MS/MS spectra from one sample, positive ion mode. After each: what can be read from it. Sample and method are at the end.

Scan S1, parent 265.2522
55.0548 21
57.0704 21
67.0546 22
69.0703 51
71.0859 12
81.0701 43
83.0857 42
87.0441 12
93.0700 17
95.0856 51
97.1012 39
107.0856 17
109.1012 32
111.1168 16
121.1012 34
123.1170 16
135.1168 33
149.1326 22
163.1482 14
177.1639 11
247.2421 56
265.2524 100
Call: Ion formula C18H33O+; adduct and structure open. Observed at 325 s.
Annotated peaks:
55.0548 C4H7+
57.0704 C4H9+
67.0546 C5H7+
69.0703 C5H9+
71.0859 C5H11+
81.0701 C6H9+
83.0857 C6H11+
93.0700 C7H9+
95.0856 C7H11+
97.1012 C7H13+
107.0856 C8H11+
109.1012 C8H13+
111.1168 C8H15+
121.1012 C9H13+
123.1170 C9H15+
135.1168 C10H15+
149.1326 C11H17+
163.1482 C12H19+
177.1639 C13H21+ (loss of C5H12O)
247.2421 C18H31+ (loss of H2O)
265.2524 C18H33O+ (precursor)

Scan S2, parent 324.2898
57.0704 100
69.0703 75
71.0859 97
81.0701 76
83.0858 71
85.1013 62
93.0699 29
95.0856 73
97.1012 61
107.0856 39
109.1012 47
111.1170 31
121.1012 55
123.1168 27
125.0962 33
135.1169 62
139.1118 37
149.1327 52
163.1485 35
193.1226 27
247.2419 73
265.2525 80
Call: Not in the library, but it fragments like FA 18:1 amide offset by +42.0106 = +C2H2O. (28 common, 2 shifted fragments) Formula C20H37NO2, [M+H]+. Reads as an acetyl group added. The formula is firmer than the structure. Observed at 326 s.
Annotated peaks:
57.0704 C4H9+
69.0703 C5H9+
71.0859 C5H11+
81.0701 C6H9+
83.0858 C6H11+
85.1013 C6H13+
93.0699 C7H9+
95.0856 C7H11+
97.1012 C7H13+
107.0856 C8H11+
109.1012 C8H13+
111.1170 C8H15+
121.1012 C9H13+
123.1168 C9H15+
125.0962 C8H13O+
135.1169 C10H15+
139.1118 C9H15O+
149.1327 C11H17+
163.1485 C12H19+
247.2419 C18H31+ (loss of C2H7NO2)
265.2525 C18H33O+ (loss of C2H5NO)

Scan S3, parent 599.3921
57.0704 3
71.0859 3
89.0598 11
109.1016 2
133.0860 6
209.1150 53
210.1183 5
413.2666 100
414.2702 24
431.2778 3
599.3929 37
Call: Likely formula C34H56O7 ([M+Na]+, ion C34H56NaO7+). Observed at 326 s.
Annotated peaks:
209.1150 C10H18NaO3+
599.3929 C34H56NaO7+ (precursor)

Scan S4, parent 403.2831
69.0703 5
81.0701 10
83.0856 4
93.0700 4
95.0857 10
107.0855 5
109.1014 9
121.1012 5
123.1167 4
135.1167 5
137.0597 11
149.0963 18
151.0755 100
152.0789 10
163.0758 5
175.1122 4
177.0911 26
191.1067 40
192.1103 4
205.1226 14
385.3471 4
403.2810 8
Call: Ion formula C25H39O4+; adduct and structure open. Class: Prenol lipids. Observed at 326 s.
Annotated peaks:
69.0703 C5H9+
81.0701 C6H9+
83.0856 C6H11+
95.0857 C7H11+
107.0855 C8H11+
109.1014 C8H13+
121.1012 C9H13+
123.1167 C9H15+
135.1167 C10H15+
137.0597 C8H9O2+
149.0963 C10H13O+
151.0755 C9H11O2+
163.0758 C10H11O2+
177.0911 C11H13O2+
191.1067 C12H15O2+
205.1226 C13H17O2+
403.2810 C25H39O4+ (precursor)

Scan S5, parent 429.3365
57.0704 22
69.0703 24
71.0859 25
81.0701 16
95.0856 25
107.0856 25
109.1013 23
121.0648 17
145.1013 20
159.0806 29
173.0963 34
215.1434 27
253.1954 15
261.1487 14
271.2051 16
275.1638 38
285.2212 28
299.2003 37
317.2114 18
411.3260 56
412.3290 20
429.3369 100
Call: Ion formula C28H45O3+; adduct and structure open. Observed at 327 s.
Annotated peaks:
57.0704 C4H9+
69.0703 C5H9+
71.0859 C5H11+
81.0701 C6H9+
95.0856 C7H11+
107.0856 C8H11+
109.1013 C8H13+
121.0648 C8H9O+
145.1013 C11H13+
159.0806 C11H11O+
173.0963 C12H13O+
215.1434 C15H19O+
253.1954 C19H25+
261.1487 C16H21O3+
271.2051 C19H27O+
275.1638 C17H23O3+
285.2212 C20H29O+
299.2003 C20H27O2+
317.2114 C20H29O3+
411.3260 C28H43O2+ (loss of H2O)
429.3369 C28H45O3+ (precursor)

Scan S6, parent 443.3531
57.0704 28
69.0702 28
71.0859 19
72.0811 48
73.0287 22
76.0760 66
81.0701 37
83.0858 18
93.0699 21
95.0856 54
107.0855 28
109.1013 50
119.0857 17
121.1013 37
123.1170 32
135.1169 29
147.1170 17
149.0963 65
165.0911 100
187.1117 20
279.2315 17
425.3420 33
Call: Ion formula C29H47O3+; adduct and structure open. Observed at 329 s.
Annotated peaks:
57.0704 C4H9+
69.0702 C5H9+
71.0859 C5H11+
73.0287 C3H5O2+
81.0701 C6H9+
83.0858 C6H11+
93.0699 C7H9+
95.0856 C7H11+
107.0855 C8H11+
109.1013 C8H13+
119.0857 C9H11+
121.1013 C9H13+
123.1170 C9H15+
135.1169 C10H15+
147.1170 C11H15+
149.0963 C10H13O+
165.0911 C10H13O2+
187.1117 C13H15O+
279.2315 C18H31O2+
425.3420 C29H45O2+ (loss of H2O)

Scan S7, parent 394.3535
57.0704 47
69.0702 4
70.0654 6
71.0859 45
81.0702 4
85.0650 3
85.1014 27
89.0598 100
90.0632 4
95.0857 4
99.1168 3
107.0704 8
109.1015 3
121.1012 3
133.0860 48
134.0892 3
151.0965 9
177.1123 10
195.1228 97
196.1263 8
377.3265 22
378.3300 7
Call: Likely formula C21H44O5 ([M+NH4]+, ion C21H48NO5+). Observed at 331 s.
Annotated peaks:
57.0704 C4H9+
71.0859 C5H11+
85.1014 C6H13+
107.0704 C4H11O3+
151.0965 C6H15O4+
195.1228 C8H19O5+
377.3265 C21H45O5+ (loss of NH3)
Ranked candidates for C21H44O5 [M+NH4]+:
2-[2-[2-(2-tridecoxyethoxy)ethoxy]ethoxy]ethanol, CCCCCCCCCCCCCOCCOCCOCCOCCO 0.30
2-[2-[2-[2-(11-methyldodecoxy)ethoxy]ethoxy]ethoxy]ethanol, CC(C)CCCCCCCCCCOCCOCCOCCOCCO 0.05
other 0.65

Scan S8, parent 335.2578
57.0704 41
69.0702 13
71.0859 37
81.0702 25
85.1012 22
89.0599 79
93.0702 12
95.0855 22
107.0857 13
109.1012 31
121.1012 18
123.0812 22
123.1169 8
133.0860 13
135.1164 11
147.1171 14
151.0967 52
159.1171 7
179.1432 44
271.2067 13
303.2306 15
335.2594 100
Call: Ion formula C21H35O3+; adduct and structure open. Observed at 332 s.
Annotated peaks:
57.0704 C4H9+
69.0702 C5H9+
71.0859 C5H11+
81.0702 C6H9+
85.1012 C6H13+
93.0702 C7H9+
95.0855 C7H11+
107.0857 C8H11+
109.1012 C8H13+
121.1012 C9H13+
123.0812 C8H11O+
123.1169 C9H15+
135.1164 C10H15+
147.1171 C11H15+
159.1171 C12H15+
179.1432 C12H19O+
271.2067 C19H27O+ (loss of C2H8O2)
303.2306 C20H31O2+ (loss of CH4O)
335.2594 C21H35O3+ (precursor)
Ranked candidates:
methyl 9-(3,4-dimethyl-5-pentylfuran-2-yl)non-8-enoate, CCCCCc1oc(C=CCCCCCCC(=O)OC)c(C)c1C as [M+H]+ 0.30
CCCCCc1oc(C(O)CCCCCCCC(=O)OC)c(C)c1C as [M+H-H2O]+ 0.04
other 0.66

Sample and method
Organism or sample type: Rattus norvegicus
MS platform: Q Exactive
Material: feces
Dataset: ONR RatStudy
